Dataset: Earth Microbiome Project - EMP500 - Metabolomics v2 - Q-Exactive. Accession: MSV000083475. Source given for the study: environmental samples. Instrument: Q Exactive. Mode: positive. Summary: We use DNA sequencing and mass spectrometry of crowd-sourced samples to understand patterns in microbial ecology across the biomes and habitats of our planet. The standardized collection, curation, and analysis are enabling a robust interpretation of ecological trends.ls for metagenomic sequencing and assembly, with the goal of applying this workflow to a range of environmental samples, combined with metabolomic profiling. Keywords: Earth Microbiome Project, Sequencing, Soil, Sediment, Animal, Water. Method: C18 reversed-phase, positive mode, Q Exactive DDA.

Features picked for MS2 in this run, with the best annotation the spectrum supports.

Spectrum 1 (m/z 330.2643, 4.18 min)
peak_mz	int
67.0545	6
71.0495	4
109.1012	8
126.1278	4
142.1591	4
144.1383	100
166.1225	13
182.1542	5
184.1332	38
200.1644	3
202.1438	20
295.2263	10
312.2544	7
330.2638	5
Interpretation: Ion formula C18H36NO4+; adduct and structure open.
Peaks: 330.2638: C18H36NO4+ (precursor); 312.2544: C18H34NO3+ loss of H2O; 295.2263: C18H31O3+ loss of H2O + NH3; 202.1438: C10H20NO3+; 184.1332: C10H18NO2+; 182.1542: C11H20NO+; 166.1225: C10H16NO+; 144.1383: C8H18NO+; 142.1591: C9H20N+; 109.1012: C8H13+; 67.0545: C5H7+

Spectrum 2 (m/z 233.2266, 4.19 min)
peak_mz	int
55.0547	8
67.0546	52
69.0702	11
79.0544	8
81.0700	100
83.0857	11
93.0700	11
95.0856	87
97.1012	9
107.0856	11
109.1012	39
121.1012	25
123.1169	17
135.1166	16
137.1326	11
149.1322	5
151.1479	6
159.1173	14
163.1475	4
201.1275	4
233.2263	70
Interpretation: Ion formula C17H29+; adduct and structure open.
Peaks: 233.2263: C17H29+ (precursor); 151.1479: C11H19+ loss of C6H10; 149.1322: C11H17+ loss of C6H12; 137.1326: C10H17+ loss of C7H12; 135.1166: C10H15+ loss of C7H14; 123.1169: C9H15+; 109.1012: C8H13+; 107.0856: C8H11+; 97.1012: C7H13+; 95.0856: C7H11+; 93.0700: C7H9+; 83.0857: C6H11+; 81.0700: C6H9+; 79.0544: C6H7+; 69.0702: C5H9+; 67.0546: C5H7+; 55.0547: C4H7+

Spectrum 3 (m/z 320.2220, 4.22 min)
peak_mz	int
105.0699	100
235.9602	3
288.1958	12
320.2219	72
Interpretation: Ion C19H30NO3+, likely [M+H]+ of C19H29NO3; structure open.
Peaks: 320.2219: C19H30NO3+ (precursor); 288.1958: C18H26NO2+ loss of CH4O; 105.0699: C8H9+

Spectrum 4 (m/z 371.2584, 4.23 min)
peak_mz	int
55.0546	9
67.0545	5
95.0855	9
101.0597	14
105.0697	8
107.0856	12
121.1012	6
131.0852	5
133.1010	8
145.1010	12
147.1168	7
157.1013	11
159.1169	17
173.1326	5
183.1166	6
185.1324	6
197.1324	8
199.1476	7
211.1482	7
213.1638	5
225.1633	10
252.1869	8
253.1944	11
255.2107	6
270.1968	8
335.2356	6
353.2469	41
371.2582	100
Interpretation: Ion formula C24H35O3+; adduct and structure open. Class: Steroids and steroid derivatives.
Peaks: 371.2582: C24H35O3+ (precursor); 353.2469: C24H33O2+ loss of H2O; 255.2107: C19H27+; 253.1944: C19H25+; 252.1869: C19H24+•; 225.1633: C17H21+; 213.1638: C16H21+; 211.1482: C16H19+; 199.1476: C15H19+; 197.1324: C15H17+; 185.1324: C14H17+; 183.1166: C14H15+; 173.1326: C13H17+; 159.1169: C12H15+; 157.1013: C12H13+; 147.1168: C11H15+; 145.1010: C11H13+; 133.1010: C10H13+; 131.0852: C10H11+; 107.0856: C8H11+; 105.0697: C8H9+; 101.0597: C5H9O2+; 95.0855: C7H11+; 67.0545: C5H7+; 55.0546: C4H7+

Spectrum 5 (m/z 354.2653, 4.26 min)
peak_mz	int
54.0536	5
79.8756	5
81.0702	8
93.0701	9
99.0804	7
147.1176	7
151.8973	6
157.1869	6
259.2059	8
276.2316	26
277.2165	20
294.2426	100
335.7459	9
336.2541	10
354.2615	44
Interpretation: Ion formula C20H36NO4+; adduct and structure open.
Peaks: 354.2615: C20H36NO4+ (precursor); 336.2541: C20H34NO3+ loss of H2O; 294.2426: C18H32NO2+ loss of C2H4O2; 277.2165: C18H29O2+ loss of C2H7NO2; 276.2316: C18H30NO+ loss of C2H6O3; 259.2059: C18H27O+ loss of C2H9NO3; 147.1176: C11H15+; 99.0804: C6H11O+; 93.0701: C7H9+; 81.0702: C6H9+

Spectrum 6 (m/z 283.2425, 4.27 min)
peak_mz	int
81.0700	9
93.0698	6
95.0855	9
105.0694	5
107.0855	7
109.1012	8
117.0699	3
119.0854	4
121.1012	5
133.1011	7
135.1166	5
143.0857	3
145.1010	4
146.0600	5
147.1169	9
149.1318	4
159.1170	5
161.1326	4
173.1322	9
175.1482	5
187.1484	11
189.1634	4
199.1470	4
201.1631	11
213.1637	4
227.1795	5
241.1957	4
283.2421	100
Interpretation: Ion formula C21H31+; adduct and structure open.
Structure candidates for C21H34O2 [M+H-2H2O]+, most likely first: 0.13 C=CC1CCC2C3C(O)CC4CC(O)CCC4(C)C3CCC12C; 0.07 C=CC1CCC2C3CCC4CC(O)CCC4(C)C3CC(O)C12C; 0.80 none of these
Peaks: 283.2421: C21H31+ (precursor); 241.1957: C18H25+ loss of C3H6; 227.1795: C17H23+ loss of C4H8; 213.1637: C16H21+ loss of C5H10; 201.1631: C15H21+ loss of C6H10; 189.1634: C14H21+ loss of C7H10; 187.1484: C14H19+ loss of C7H12; 175.1482: C13H19+; 173.1322: C13H17+; 161.1326: C12H17+; 159.1170: C12H15+; 149.1318: C11H17+; 147.1169: C11H15+; 145.1010: C11H13+; 143.0857: C11H11+; 135.1166: C10H15+; 133.1011: C10H13+; 119.0854: C9H11+; 117.0699: C9H9+; 109.1012: C8H13+; 107.0855: C8H11+; 105.0694: C8H9+; 95.0855: C7H11+; 93.0698: C7H9+; 81.0700: C6H9+

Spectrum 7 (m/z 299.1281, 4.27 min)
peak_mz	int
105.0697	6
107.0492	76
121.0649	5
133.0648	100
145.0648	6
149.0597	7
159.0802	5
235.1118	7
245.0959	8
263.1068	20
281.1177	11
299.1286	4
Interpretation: [M+H]+, C18H18O4, O=C1OCC(Cc2cccc(O)c2)C1Cc1cccc(O)c1, Enterolactone [level 2]. (Lignans, neolignans and related compounds / Furanoid lignans).
Peaks: 299.1286: C18H19O4+ (precursor); 281.1177: C18H17O3+ loss of H2O; 263.1068: C18H15O2+ loss of 2 H2O; 245.0959: C18H13O+ loss of 3 H2O; 235.1118: C17H15O+ loss of CH2O2 + H2O; 159.0802: C11H11O+; 149.0597: C9H9O2+; 145.0648: C10H9O+; 133.0648: C9H9O+; 121.0649: C8H9O+; 107.0492: C7H7O+ from *Cc1cccc(O)c1; 105.0697: C8H9+

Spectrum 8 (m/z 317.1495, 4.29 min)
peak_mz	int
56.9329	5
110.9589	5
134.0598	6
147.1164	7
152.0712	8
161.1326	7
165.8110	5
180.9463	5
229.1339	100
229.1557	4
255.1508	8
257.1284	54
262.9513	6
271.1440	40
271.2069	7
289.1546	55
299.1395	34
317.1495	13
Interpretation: Ion C17H21N2O4+, likely [M+H]+ of C17H20N2O4; structure open. Class: Tetrapyrroles and derivatives.
Structure candidates for C17H20N2O4 [M+H]+, most likely first: 0.11 CCC1=C(C)C(=O)NC1=Cc1[nH]c(C=O)c(CCC(=O)O)c1C (in silico); 0.05 CCC1=C(C)C(=Cc2[nH]c(C=O)c(CCC(=O)O)c2C)NC1=O (in silico); 0.84 none of these
Peaks: 317.1495: C17H21N2O4+ (precursor); 299.1395: C17H19N2O3+ loss of H2O; 289.1546: C16H21N2O3+ loss of CO; 271.1440: C16H19N2O2+ loss of CH2O2; 257.1284: C15H17N2O2+ loss of C2H4O2; 229.1339: C14H17N2O+ loss of C3H4O3; 161.1326: C12H17+; 152.0712: C8H10NO2+; 147.1164: C11H15+; 134.0598: C8H8NO+

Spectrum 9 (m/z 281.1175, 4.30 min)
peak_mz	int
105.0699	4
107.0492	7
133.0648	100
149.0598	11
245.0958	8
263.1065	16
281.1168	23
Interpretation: Ion formula C18H17O3+; adduct and structure open. Class: Furanoid lignans.
Structure candidates for C18H18O4 [M+H-H2O]+, most likely first: 0.30 Enterolactone, O=C1OCC(Cc2cccc(O)c2)C1Cc1cccc(O)c1; 0.70 none of these
Peaks: 281.1168: C18H17O3+ (precursor); 263.1065: C18H15O2+ loss of H2O; 245.0958: C18H13O+ loss of 2 H2O; 149.0598: C9H9O2+; 133.0648: C9H9O+; 107.0492: C7H7O+

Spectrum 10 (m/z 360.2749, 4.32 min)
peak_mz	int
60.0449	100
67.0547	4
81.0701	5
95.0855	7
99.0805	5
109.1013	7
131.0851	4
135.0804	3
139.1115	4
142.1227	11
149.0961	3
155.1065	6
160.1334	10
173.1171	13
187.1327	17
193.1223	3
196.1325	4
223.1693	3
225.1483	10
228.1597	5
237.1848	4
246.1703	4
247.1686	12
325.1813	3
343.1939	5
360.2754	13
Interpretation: Ion C19H38NO5+, likely [M+H]+ of C19H37NO5; structure open.
Peaks: 360.2754: C19H38NO5+ (precursor); 247.1686: C16H23O2+; 228.1597: C12H22NO3+; 196.1325: C11H18NO2+; 187.1327: C10H19O3+; 173.1171: C9H17O3+; 160.1334: C8H18NO2+; 155.1065: C9H15O2+; 142.1227: C8H16NO+; 139.1115: C9H15O+; 109.1013: C8H13+; 99.0805: C6H11O+; 95.0855: C7H11+; 81.0701: C6H9+; 60.0449: C2H6NO+

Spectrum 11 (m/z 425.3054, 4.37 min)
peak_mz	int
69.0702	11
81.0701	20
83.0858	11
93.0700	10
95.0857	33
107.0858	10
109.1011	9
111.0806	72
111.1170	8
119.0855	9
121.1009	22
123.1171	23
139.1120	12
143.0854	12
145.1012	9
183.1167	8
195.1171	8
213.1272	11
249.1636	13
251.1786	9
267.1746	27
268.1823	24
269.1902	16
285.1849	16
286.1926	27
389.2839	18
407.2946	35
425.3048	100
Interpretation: Ion formula C28H41O3+; adduct and structure open.
Peaks: 425.3048: C28H41O3+ (precursor); 407.2946: C28H39O2+ loss of H2O; 389.2839: C28H37O+ loss of 2 H2O; 286.1926: C19H26O2+•; 285.1849: C19H25O2+; 269.1902: C19H25O+; 268.1823: C19H24O+•; 267.1746: C19H23O+; 251.1786: C19H23+; 249.1636: C19H21+; 213.1272: C15H17O+; 195.1171: C15H15+; 183.1167: C14H15+; 145.1012: C11H13+; 143.0854: C11H11+; 139.1120: C9H15O+; 123.1171: C9H15+; 119.0855: C9H11+; 111.1170: C8H15+; 111.0806: C7H11O+; 109.1011: C8H13+; 107.0858: C8H11+; 95.0857: C7H11+; 93.0700: C7H9+; 83.0858: C6H11+; 81.0701: C6H9+; 69.0702: C5H9+

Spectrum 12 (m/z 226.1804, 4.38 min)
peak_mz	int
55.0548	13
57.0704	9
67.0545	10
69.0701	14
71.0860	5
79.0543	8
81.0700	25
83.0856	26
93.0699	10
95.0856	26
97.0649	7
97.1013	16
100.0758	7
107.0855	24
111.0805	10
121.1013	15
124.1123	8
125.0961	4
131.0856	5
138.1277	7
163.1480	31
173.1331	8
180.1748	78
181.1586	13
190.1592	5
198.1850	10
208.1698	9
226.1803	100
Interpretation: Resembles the [M+H-H2O]+ spectrum of FA 13:1;O2 (m/z 227.1642); the precursor differs by +HN -O. That gives C13H24NO2+. Probably O replaced by NH (such as acid to amide); the site is not known. The formula is firmer than the structure.
Peaks: 226.1803: C13H24NO2+ (precursor); 181.1586: C12H21O+ loss of CH3NO; 180.1748: C12H22N+ loss of CH2O2; 163.1480: C12H19+ loss of CH5NO2; 138.1277: C9H16N+ loss of C4H8O2; 125.0961: C8H13O+; 124.1123: C8H14N+; 111.0805: C7H11O+; 107.0855: C8H11+; 100.0758: C5H10NO+; 97.1013: C7H13+; 97.0649: C6H9O+; 95.0856: C7H11+; 93.0699: C7H9+; 83.0856: C6H11+; 81.0700: C6H9+; 79.0543: C6H7+; 71.0860: C5H11+; 69.0701: C5H9+; 67.0545: C5H7+; 57.0704: C4H9+; 55.0548: C4H7+

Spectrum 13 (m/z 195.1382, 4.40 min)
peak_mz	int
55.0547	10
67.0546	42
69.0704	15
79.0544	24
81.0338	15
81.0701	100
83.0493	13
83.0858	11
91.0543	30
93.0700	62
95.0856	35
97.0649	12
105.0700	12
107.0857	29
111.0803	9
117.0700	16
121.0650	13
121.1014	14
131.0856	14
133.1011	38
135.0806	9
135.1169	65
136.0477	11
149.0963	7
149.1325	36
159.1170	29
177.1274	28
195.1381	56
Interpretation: Ion formula C12H19O2+; adduct and structure open.
Peaks: 195.1381: C12H19O2+ (precursor); 177.1274: C12H17O+ loss of H2O; 159.1170: C12H15+ loss of 2 H2O; 149.1325: C11H17+ loss of CH2O2; 149.0963: C10H13O+ loss of C2H6O; 135.1169: C10H15+ loss of C2H4O2; 135.0806: C9H11O+ loss of C3H8O; 133.1011: C10H13+ loss of C2H6O2; 131.0856: C10H11+ loss of C2H8O2; 121.0650: C8H9O+ loss of C4H10O; 117.0700: C9H9+ loss of C3H10O2; 111.0803: C7H11O+ loss of C5H8O; 107.0857: C8H11+ loss of C4H8O2; 105.0700: C8H9+ loss of C4H10O2; 97.0649: C6H9O+ loss of C6H10O; 95.0856: C7H11+; 93.0700: C7H9+; 91.0543: C7H7+; 83.0858: C6H11+; 83.0493: C5H7O+; 81.0701: C6H9+; 81.0338: C5H5O+; 79.0544: C6H7+; 69.0704: C5H9+; 67.0546: C5H7+; 55.0547: C4H7+

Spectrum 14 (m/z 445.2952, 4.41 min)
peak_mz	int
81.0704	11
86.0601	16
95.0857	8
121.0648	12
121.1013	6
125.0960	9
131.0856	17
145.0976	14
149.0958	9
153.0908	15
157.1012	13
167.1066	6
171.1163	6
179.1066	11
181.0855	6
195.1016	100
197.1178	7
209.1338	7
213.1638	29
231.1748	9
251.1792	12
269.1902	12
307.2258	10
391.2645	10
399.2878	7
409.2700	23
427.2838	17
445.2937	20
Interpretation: Ion formula C27H41O5+; adduct and structure open.
Peaks: 445.2937: C27H41O5+ (precursor); 427.2838: C27H39O4+ loss of H2O; 391.2645: C27H35O2+ loss of 3 H2O; 307.2258: C19H31O3+; 269.1902: C19H25O+; 251.1792: C19H23+; 231.1748: C16H23O+; 213.1638: C16H21+; 197.1178: C11H17O3+; 195.1016: C11H15O3+; 181.0855: C10H13O3+; 179.1066: C11H15O2+; 171.1163: C13H15+; 167.1066: C10H15O2+; 157.1012: C12H13+; 153.0908: C9H13O2+; 149.0958: C10H13O+; 131.0856: C10H11+; 125.0960: C8H13O+; 121.0648: C8H9O+; 95.0857: C7H11+; 81.0704: C6H9+

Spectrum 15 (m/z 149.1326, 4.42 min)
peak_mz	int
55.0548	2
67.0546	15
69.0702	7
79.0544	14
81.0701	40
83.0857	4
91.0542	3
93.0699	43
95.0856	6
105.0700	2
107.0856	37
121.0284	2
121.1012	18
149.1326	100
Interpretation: Ion formula C11H17+; adduct and structure open.
Peaks: 149.1326: C11H17+ (precursor); 107.0856: C8H11+ loss of C3H6; 105.0700: C8H9+ loss of C3H8; 95.0856: C7H11+ loss of C4H6; 93.0699: C7H9+ loss of C4H8; 91.0542: C7H7+ loss of C4H10; 83.0857: C6H11+ loss of C5H6; 81.0701: C6H9+ loss of C5H8; 79.0544: C6H7+ loss of C5H10; 69.0702: C5H9+ loss of C6H8; 67.0546: C5H7+ loss of C6H10; 55.0548: C4H7+ loss of C7H10

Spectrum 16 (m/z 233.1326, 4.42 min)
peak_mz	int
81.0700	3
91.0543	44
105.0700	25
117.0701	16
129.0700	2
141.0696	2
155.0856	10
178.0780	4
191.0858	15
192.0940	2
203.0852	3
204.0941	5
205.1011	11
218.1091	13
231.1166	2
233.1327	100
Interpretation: Ion formula C18H17+; adduct and structure open.
Peaks: 233.1327: C18H17+ (precursor); 218.1091: C17H14+•; 205.1011: C16H13+ loss of C2H4; 204.0941: C16H12+•; 203.0852: C16H11+ loss of C2H6; 191.0858: C15H11+ loss of C3H6; 155.0856: C12H11+ loss of C6H6; 141.0696: C11H9+ loss of C7H8; 129.0700: C10H9+; 117.0701: C9H9+; 105.0700: C8H9+; 91.0543: C7H7+; 81.0700: C6H9+

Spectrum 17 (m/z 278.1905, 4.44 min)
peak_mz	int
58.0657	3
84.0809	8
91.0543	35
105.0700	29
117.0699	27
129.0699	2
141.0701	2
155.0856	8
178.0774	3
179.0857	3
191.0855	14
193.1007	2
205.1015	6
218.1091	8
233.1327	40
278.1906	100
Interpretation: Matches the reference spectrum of Amitriptyline. Formula C20H23N, ion [M+H]+, structure N(C)(C)CCC=C1c2ccccc2CCc2ccccc21.
Peaks: 278.1906: C20H24N+ (precursor); 233.1327: C18H17+ loss of C2H7N; 218.1091: C17H14+•; 205.1015: C16H13+ from *C=C1c2ccccc2CCc2ccccc21; 193.1007: C15H13+ loss of C5H11N; 191.0855: C15H11+ loss of C5H13N; 179.0857: C14H11+ loss of C6H13N; 155.0856: C12H11+; 141.0701: C11H9+; 129.0699: C10H9+; 117.0699: C9H9+; 105.0700: C8H9+; 91.0543: C7H7+ benzyl/tropylium; 84.0809: C5H10N+; 58.0657: C3H8N+ dimethyliminium

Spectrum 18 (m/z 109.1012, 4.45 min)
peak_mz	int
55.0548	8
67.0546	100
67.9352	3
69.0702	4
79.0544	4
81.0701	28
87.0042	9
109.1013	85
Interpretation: Ion formula C8H13+; adduct and structure open.
Peaks: 109.1013: C8H13+ (precursor); 81.0701: C6H9+ loss of C2H4; 79.0544: C6H7+ loss of C2H6; 67.0546: C5H7+ loss of C3H6; 55.0548: C4H7+ loss of C4H6

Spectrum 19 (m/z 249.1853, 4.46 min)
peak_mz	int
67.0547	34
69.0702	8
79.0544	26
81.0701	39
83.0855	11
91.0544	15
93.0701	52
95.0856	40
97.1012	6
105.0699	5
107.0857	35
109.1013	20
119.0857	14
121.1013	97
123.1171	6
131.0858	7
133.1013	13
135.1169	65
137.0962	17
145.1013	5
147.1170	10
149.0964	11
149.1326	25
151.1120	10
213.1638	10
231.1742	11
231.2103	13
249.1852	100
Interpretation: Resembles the [M+H-H2O]+ spectrum of FA 18:3;O (m/z 277.2162); the precursor differs by -C2H4. Ion formula C16H25O2+. The scaffold is a hypothesis.
Peaks: 249.1852: C16H25O2+ (precursor); 231.1742: C16H23O+ loss of H2O; 213.1638: C16H21+ loss of 2 H2O; 149.1326: C11H17+; 149.0964: C10H13O+; 147.1170: C11H15+; 145.1013: C11H13+; 137.0962: C9H13O+; 135.1169: C10H15+; 133.1013: C10H13+; 131.0858: C10H11+; 123.1171: C9H15+; 119.0857: C9H11+; 109.1013: C8H13+; 107.0857: C8H11+; 105.0699: C8H9+; 97.1012: C7H13+; 95.0856: C7H11+; 93.0701: C7H9+; 91.0544: C7H7+; 83.0855: C6H11+; 81.0701: C6H9+; 79.0544: C6H7+; 69.0702: C5H9+; 67.0547: C5H7+

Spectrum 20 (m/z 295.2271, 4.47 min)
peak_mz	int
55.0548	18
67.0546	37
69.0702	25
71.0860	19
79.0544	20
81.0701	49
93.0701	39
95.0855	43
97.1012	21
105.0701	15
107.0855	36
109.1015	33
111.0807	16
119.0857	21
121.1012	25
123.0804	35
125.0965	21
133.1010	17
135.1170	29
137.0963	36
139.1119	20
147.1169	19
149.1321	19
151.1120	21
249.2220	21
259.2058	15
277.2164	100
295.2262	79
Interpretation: Ion formula C18H31O3+; adduct and structure open.
Peaks: 295.2262: C18H31O3+ (precursor); 277.2164: C18H29O2+ loss of H2O; 259.2058: C18H27O+ loss of 2 H2O; 249.2220: C17H29O+ loss of CH2O2; 151.1120: C10H15O+; 149.1321: C11H17+; 147.1169: C11H15+; 139.1119: C9H15O+; 137.0963: C9H13O+; 135.1170: C10H15+; 133.1010: C10H13+; 125.0965: C8H13O+; 123.0804: C8H11O+; 119.0857: C9H11+; 111.0807: C7H11O+; 109.1015: C8H13+; 107.0855: C8H11+; 105.0701: C8H9+; 97.1012: C7H13+; 95.0855: C7H11+; 93.0701: C7H9+; 81.0701: C6H9+; 79.0544: C6H7+; 71.0860: C5H11+; 69.0702: C5H9+; 67.0546: C5H7+; 55.0548: C4H7+
